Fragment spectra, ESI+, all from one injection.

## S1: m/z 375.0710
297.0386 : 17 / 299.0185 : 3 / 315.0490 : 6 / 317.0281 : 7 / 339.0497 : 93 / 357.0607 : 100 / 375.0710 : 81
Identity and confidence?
C18H15O9+; most likely C18H14O9 as [M+H]+. No structure assigned. tR 303 s.
Fragment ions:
297.0386 C16H9O6+
315.0490 C16H11O7+
317.0281 C15H9O8+
339.0497 C18H11O7+
357.0607 C18H13O8+
375.0710 precursor

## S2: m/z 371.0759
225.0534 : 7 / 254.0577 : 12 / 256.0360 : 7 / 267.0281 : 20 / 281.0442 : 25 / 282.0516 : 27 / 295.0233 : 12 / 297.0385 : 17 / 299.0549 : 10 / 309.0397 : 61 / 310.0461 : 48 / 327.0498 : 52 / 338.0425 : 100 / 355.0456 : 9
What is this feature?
C19H15O8+; most likely C19H14O8 as [M+H]+. No structure assigned. tR 352 s.
Fragment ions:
225.0534 C14H9O3+
254.0577 C15H10O4+•
281.0442 C16H9O5+
282.0516 C16H10O5+•
297.0385 C16H9O6+
299.0549 C16H11O6+
309.0397 C17H9O6+
310.0461 C17H10O6+•
327.0498 C17H11O7+
338.0425 C18H10O7+•
355.0456 C18H11O8+

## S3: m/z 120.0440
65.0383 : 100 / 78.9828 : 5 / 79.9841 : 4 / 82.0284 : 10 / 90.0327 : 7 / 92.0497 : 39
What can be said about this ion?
[M+H-H2O]+ of C7H7NO2: 2-Aminobenzoic acid, Nc1ccccc1C(=O)O. tR 277 s.
Fragment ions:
65.0383 C5H5+
82.0284 C4H4NO+
90.0327 C6H4N+
92.0497 C6H6N+
Structure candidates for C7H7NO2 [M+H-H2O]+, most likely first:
2-Aminobenzoic acid, Nc1ccccc1C(=O)O: 0.92
something else: 0.08

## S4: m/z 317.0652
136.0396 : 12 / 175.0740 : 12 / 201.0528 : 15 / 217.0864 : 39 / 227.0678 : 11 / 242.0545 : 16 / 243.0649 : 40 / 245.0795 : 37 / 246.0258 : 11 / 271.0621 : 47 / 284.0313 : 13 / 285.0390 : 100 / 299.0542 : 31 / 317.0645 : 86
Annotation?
Ion formula C16H13O7+; adduct and structure open. tR 397 s.
Fragment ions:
217.0864 C13H13O3+
243.0649 C14H11O4+
245.0795 C14H13O4+
284.0313 C15H8O6+•
285.0390 C15H9O6+
299.0542 C16H11O6+
317.0645 precursor

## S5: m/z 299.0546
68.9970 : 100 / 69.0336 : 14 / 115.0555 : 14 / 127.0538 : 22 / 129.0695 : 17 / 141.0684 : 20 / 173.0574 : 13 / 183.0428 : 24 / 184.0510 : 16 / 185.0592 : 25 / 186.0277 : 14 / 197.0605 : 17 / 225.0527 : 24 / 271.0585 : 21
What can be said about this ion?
Ion formula C16H11O6+; adduct and structure open. tR 420 s.
Fragment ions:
68.9970 C3HO2+
69.0336 C4H5O+
127.0538 C10H7+
183.0428 C12H7O2+
184.0510 C12H8O2+•
185.0592 C12H9O2+
271.0585 C15H11O5+

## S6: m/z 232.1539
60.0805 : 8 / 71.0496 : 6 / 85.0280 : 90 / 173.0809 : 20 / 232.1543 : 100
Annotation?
Lipid CAR 4:0 (C11H22NO4, [M]+), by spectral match. Class: acylcarnitine. tR 165 s.
Fragment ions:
60.0805 C3H10N+
71.0496 C4H7O+
85.0280 C4H5O2+
173.0809 C8H13O4+
232.1543 precursor

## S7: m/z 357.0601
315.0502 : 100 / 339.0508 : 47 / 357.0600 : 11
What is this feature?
Ion formula C18H13O8+; adduct and structure open. tR 368 s.
Fragment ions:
315.0502 C16H11O7+
357.0600 precursor

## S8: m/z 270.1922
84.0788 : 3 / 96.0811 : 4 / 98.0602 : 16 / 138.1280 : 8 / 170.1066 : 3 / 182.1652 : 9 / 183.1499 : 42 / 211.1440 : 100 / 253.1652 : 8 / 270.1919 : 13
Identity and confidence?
C12H24N5O2+; most likely C12H23N5O2 as [M+H]+. No structure assigned. Class: Carboxylic acids and derivatives. tR 149 s.
Fragment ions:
98.0602 C5H8NO+
138.1280 C9H16N+
182.1652 C10H20N3+
211.1440 C11H19N2O2+
253.1652 C12H21N4O2+
270.1919 precursor
Structure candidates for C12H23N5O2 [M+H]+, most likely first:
cyclo(L-Leu-Arg), CC(C)CC1NC(=O)C(CCCNC(=N)N)NC1=O: 0.44
CCC(C)C1NC(=O)C(CCCNC(=N)N)NC1=O (in silico): 0.07
something else: 0.49

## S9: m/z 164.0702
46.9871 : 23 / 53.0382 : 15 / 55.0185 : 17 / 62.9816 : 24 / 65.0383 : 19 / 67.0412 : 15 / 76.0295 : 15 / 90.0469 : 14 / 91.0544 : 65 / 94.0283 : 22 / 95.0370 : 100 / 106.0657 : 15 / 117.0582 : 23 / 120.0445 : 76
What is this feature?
Ion formula C9H10NO2+; adduct and structure open. tR 232 s.
Fragment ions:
53.0382 C4H5+
55.0185 C3H3O+
65.0383 C5H5+
90.0469 C7H6+•
91.0544 C7H7+
94.0283 C5H4NO+
95.0370 C5H5NO+•
106.0657 C7H8N+
120.0445 C7H6NO+

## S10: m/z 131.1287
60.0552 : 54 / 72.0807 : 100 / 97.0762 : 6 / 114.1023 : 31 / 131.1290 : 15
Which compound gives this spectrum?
Ion formula C5H15N4+; adduct and structure open. Class: Organonitrogen compounds. tR 84 s.
Fragment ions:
72.0807 C4H10N+
114.1023 C5H12N3+
131.1290 precursor

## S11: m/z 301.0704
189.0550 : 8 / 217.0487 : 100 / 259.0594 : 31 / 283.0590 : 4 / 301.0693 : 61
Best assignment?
Ion formula C16H13O6+; adduct and structure open. tR 270 s.
Fragment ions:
189.0550 C11H9O3+
217.0487 C12H9O4+
259.0594 C14H11O5+
283.0590 C16H11O5+
301.0693 precursor

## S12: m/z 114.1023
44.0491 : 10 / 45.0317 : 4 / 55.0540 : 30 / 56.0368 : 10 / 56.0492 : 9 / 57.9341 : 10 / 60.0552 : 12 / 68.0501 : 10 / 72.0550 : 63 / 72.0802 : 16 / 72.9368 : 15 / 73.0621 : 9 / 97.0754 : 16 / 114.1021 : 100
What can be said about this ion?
Ion formula C5H12N3+; adduct and structure open. tR 83 s.
Fragment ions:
44.0491 C2H6N+
55.0540 C4H7+
56.0492 C3H6N+
68.0501 C4H6N+
72.0802 C4H10N+
97.0754 C5H9N2+
114.1021 precursor

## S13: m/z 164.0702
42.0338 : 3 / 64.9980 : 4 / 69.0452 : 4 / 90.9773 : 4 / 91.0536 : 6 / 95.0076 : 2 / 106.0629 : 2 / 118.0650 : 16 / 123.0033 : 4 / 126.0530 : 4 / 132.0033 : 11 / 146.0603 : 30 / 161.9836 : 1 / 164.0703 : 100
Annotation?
C9H10NO2+; most likely C9H9NO2 as [M+H]+. No structure assigned. tR 164 s.
Fragment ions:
42.0338 C2H4N+
91.0536 C7H7+
118.0650 C8H8N+
146.0603 C9H8NO+
164.0703 precursor

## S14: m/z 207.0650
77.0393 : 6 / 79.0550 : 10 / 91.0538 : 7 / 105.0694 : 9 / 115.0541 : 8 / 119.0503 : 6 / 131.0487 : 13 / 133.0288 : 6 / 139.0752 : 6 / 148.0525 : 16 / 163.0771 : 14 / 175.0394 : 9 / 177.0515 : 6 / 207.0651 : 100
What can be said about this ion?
Ion formula C11H11O4+; adduct and structure open. tR 368 s.
Fragment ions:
77.0393 C6H5+
79.0550 C6H7+
91.0538 C7H7+
105.0694 C8H9+
115.0541 C9H7+
131.0487 C9H7O+
133.0288 C8H5O2+
148.0525 C9H8O2+•
175.0394 C10H7O3+
207.0651 precursor
Structure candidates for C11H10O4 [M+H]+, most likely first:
7-hydroxy-3-(hydroxymethyl)-5-methylisochromen-1-one, Cc1cc(O)cc2c(=O)oc(CO)cc12: 0.14
6-Hydroxymethylherniarin, COc1cc2oc(=O)ccc2cc1CO: 0.03
something else: 0.83

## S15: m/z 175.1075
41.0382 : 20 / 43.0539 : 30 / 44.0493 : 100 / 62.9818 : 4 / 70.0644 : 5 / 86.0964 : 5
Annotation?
C7H15N2O3+; most likely C7H14N2O3 as [M+H]+. No structure assigned. tR 216 s.
Fragment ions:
41.0382 C3H5+
43.0539 C3H7+
44.0493 C2H6N+
70.0644 C4H8N+
86.0964 C5H12N+
Structure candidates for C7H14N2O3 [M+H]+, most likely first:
CC(C)CC(NC(N)=O)C(=O)O: 0.12
carbamoyl (2S)-2-amino-4-methylpentanoate, CC(C)CC(N)C(=O)OC(N)=O: 0.06
something else: 0.82

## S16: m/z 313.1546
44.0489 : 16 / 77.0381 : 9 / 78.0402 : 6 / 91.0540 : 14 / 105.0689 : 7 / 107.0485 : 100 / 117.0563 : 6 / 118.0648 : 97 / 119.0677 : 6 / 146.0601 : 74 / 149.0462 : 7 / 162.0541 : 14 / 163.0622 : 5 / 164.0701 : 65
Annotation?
C18H21N2O3+; most likely C18H20N2O3 as [M+H]+. No structure assigned. tR 143 s.
Fragment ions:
44.0489 C2H6N+
77.0381 C6H5+
91.0540 C7H7+
105.0689 C8H9+
107.0485 C7H7O+
118.0648 C8H8N+
146.0601 C9H8NO+
162.0541 C9H8NO2+
164.0701 C9H10NO2+

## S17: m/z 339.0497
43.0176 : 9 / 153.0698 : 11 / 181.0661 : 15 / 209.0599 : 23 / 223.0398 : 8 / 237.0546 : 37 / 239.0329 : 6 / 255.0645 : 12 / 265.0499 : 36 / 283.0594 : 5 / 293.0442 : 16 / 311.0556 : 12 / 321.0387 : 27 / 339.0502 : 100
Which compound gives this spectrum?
C18H11O7+; most likely C18H10O7 as [M+H]+. No structure assigned. tR 362 s.
Fragment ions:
43.0176 C2H3O+
209.0599 C14H9O2+
237.0546 C15H9O3+
255.0645 C15H11O4+
265.0499 C16H9O4+
283.0594 C16H11O5+
293.0442 C17H9O5+
311.0556 C17H11O6+
339.0502 precursor
Structure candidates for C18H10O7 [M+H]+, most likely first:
O=C1c2cc(O)c(O)c(O)c2C(=O)c2c1cc1cc(O)ccc1c2O (in silico): 0.06
Cc1cc2cc3c(c(O)c2c(=O)o1)C(=O)c1c(O)cc(O)cc1C3=O: 0.04
O=C1C2=CC=CC(=O)C2(O)C(=O)c2c1cc1c(c2O)C2C=COC2O1: 0.04
something else: 0.86

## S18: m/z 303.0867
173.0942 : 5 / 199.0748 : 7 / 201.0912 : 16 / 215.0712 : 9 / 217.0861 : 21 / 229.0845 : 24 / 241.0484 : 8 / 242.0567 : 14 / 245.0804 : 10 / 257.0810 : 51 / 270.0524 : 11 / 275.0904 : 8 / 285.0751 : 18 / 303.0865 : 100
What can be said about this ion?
C16H15O6+; most likely C16H14O6 as [M+H]+. No structure assigned. tR 412 s.
Fragment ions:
199.0748 C13H11O2+
201.0912 C13H13O2+
217.0861 C13H13O3+
229.0845 C14H13O3+
241.0484 C14H9O4+
242.0567 C14H10O4+•
245.0804 C14H13O4+
257.0810 C15H13O4+
270.0524 C15H10O5+•
275.0904 C15H15O5+
285.0751 C16H13O5+
303.0865 precursor

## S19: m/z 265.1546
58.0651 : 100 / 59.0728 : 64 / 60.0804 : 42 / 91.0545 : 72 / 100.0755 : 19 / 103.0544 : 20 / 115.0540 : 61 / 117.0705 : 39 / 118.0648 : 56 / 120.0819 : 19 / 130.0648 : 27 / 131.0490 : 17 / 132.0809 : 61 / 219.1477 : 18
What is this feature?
Ion formula C14H21N2O3+; adduct and structure open. tR 200 s.
Fragment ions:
58.0651 C3H8N+
60.0804 C3H10N+
91.0545 C7H7+
100.0755 C5H10NO+
103.0544 C8H7+
115.0540 C9H7+
117.0705 C9H9+
118.0648 C8H8N+
130.0648 C9H8N+
131.0490 C9H7O+
132.0809 C9H10N+
Structure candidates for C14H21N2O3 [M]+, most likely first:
C[N+](C)(C)CC(=O)NC(Cc1ccccc1)C(=O)O (in silico): 0.22
something else: 0.78

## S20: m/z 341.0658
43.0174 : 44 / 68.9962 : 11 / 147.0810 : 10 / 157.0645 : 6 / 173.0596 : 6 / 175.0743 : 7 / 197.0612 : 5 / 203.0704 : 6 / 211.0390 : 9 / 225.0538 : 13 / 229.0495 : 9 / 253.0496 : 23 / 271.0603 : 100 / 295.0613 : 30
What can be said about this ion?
C18H13O7+; most likely C18H12O7 as [M+H]+. No structure assigned. tR 425 s.
Fragment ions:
43.0174 C2H3O+
68.9962 C3HO2+
157.0645 C11H9O+
173.0596 C11H9O2+
211.0390 C13H7O3+
225.0538 C14H9O3+
229.0495 C13H9O4+
253.0496 C15H9O4+
271.0603 C15H11O5+
Structure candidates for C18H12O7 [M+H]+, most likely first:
O=C1C=C(O)Cc2c1c(O)c1c(O)c3c(cc1c2O)OC1OC=CC31: 0.47
something else: 0.53

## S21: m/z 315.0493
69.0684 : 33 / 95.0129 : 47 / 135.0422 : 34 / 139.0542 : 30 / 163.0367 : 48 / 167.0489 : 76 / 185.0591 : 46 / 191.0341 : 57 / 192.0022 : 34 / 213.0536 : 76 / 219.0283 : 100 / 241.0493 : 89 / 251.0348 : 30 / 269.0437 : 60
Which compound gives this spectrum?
Ion formula C16H11O7+; adduct and structure open. tR 363 s.
Fragment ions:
95.0129 C5H3O2+
139.0542 C11H7+
167.0489 C12H7O+
185.0591 C12H9O2+
191.0341 C10H7O4+
213.0536 C13H9O3+
219.0283 C11H7O5+
241.0493 C14H9O4+
269.0437 C15H9O5+
Structure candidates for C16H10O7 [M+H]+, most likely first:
Clostyrylpyrone C, C=C1OC(=O)c2c1cc(=O)oc2C=Cc1cc(O)c(O)c(O)c1: 0.05
Laccaic acid D, Cc1c(C(=O)O)c(O)cc2c1C(=O)c1c(O)cc(O)cc1C2=O: 0.04
Clostyrylpyrone D, C=C1OC(=O)c2c1cc(=O)oc2C=Cc1cc(O)c(O)cc1O: 0.03
something else: 0.88

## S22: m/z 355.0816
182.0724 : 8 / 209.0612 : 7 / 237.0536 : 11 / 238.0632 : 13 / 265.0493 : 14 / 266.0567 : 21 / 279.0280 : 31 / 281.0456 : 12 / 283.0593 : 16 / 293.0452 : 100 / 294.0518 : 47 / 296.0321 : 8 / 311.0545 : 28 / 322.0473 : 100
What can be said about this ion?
C19H15O7+; most likely C19H14O7 as [M+H]+. No structure assigned. tR 406 s.
Fragment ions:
237.0536 C15H9O3+
265.0493 C16H9O4+
266.0567 C16H10O4+•
283.0593 C16H11O5+
294.0518 C17H10O5+•
311.0545 C17H11O6+
322.0473 C18H10O6+•

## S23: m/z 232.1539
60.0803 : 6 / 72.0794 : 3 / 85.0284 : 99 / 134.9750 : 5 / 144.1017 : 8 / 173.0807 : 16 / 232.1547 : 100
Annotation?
C11H22NO4, seen as [M]+: CAR 4:0. The spectrum gives chain length, not branching or attachment site. Compound class: acylcarnitine. tR 106 s.
Fragment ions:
60.0803 C3H10N+
85.0284 C4H5O2+
144.1017 C7H14NO2+
173.0807 C8H13O4+
232.1547 precursor

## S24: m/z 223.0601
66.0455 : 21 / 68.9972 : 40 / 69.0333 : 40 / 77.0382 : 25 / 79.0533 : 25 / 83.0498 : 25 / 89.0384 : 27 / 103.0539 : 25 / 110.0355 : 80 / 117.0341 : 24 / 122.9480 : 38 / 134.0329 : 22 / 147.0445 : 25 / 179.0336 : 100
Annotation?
C11H11O5+; most likely C11H10O5 as [M+H]+. No structure assigned. tR 323 s.
Fragment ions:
68.9972 C3HO2+
69.0333 C4H5O+
77.0382 C6H5+
79.0533 C6H7+
83.0498 C5H7O+
89.0384 C7H5+
103.0539 C8H7+
110.0355 C6H6O2+•
117.0341 C8H5O+
147.0445 C9H7O2+
179.0336 C9H7O4+

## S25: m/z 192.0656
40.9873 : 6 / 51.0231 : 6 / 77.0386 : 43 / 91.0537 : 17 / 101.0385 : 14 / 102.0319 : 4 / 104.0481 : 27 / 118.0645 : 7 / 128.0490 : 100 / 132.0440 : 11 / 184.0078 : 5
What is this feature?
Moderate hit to (2-oxo-2,3-dihydro-1H-indol-3-yl)acetic acid, O=C(O)CC1C(=O)Nc2ccccc21; C10H9NO3 as [M+H]+. The formula is firmer than the structure. Alternative with the same formula: 2-oxo-1,2,3,4-tetrahydroquinoline-4-carboxylic acid (O=C1CC(C(=O)O)c2ccccc2N1). Belongs to Indoles and derivatives. tR 249 s.
Fragment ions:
51.0231 C4H3+
77.0386 C6H5+
91.0537 C7H7+
101.0385 C8H5+
118.0645 C8H8N+
128.0490 C9H6N+
132.0440 C8H6NO+

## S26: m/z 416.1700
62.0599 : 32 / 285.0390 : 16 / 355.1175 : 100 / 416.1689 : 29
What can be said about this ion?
C22H26NO7+; most likely C22H25NO7 as [M+H]+. No structure assigned. Class: Anthracenes. tR 420 s.
Fragment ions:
62.0599 C2H8NO+
285.0390 C15H9O6+
355.1175 C20H19O6+
416.1689 precursor
Structure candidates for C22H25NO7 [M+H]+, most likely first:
CCCCCC(NCCO)c1c(O)cc2c(c1O)C(=O)c1c(O)cc(O)cc1C2=O (in silico): 0.14
something else: 0.86

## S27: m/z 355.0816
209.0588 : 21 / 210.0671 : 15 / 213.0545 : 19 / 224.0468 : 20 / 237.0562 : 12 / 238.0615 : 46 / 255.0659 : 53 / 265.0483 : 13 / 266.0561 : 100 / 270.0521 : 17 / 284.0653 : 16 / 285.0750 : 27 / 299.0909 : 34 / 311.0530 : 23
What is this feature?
C19H15O7+; most likely C19H14O7 as [M+H]+. No structure assigned. tR 385 s.
Fragment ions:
209.0588 C14H9O2+
210.0671 C14H10O2+•
213.0545 C13H9O3+
224.0468 C14H8O3+•
238.0615 C15H10O3+•
265.0483 C16H9O4+
266.0561 C16H10O4+•
270.0521 C15H10O5+•
285.0750 C16H13O5+
299.0909 C17H15O5+

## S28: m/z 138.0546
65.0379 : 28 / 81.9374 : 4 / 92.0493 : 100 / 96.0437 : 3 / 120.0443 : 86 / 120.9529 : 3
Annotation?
Ion formula C7H8NO2+; adduct and structure open. Class: Benzene and substituted derivatives. tR 275 s.
Fragment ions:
65.0379 C5H5+
92.0493 C6H6N+
120.0443 C7H6NO+

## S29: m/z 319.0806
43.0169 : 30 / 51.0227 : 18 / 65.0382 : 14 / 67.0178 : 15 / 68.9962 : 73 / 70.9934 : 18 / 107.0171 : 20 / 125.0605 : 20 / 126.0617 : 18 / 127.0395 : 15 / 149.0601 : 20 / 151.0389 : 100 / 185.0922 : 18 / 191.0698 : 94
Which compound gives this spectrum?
Ion formula C16H15O7+; adduct and structure open. tR 287 s.
Fragment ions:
43.0169 C2H3O+
51.0227 C4H3+
65.0382 C5H5+
67.0178 C4H3O+
68.9962 C3HO2+
127.0395 C6H7O3+
149.0601 C9H9O2+
151.0389 C8H7O3+
191.0698 C11H11O3+

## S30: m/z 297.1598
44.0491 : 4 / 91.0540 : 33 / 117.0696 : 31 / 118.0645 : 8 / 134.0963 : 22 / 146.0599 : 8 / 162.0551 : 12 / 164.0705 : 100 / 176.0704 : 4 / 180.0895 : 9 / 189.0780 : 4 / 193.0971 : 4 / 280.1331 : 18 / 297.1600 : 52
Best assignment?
C18H21N2O2+; most likely C18H20N2O2 as [M+H]+. No structure assigned. tR 207 s.
Fragment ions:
44.0491 C2H6N+
91.0540 C7H7+
117.0696 C9H9+
118.0645 C8H8N+
134.0963 C9H12N+
146.0599 C9H8NO+
162.0551 C9H8NO2+
164.0705 C9H10NO2+
280.1331 C18H18NO2+
297.1600 precursor

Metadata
Species: Aspergillus section Flavi
Instrument: Agilent Quadrupole Time-of-Flight LC/MS
Sample: extract: isopropanol:ethyl acetate (1:3) with 1% formic acid; material: agar culture plugs; time: 7 days; medium: Czapek yeast agar (CYA)
Project: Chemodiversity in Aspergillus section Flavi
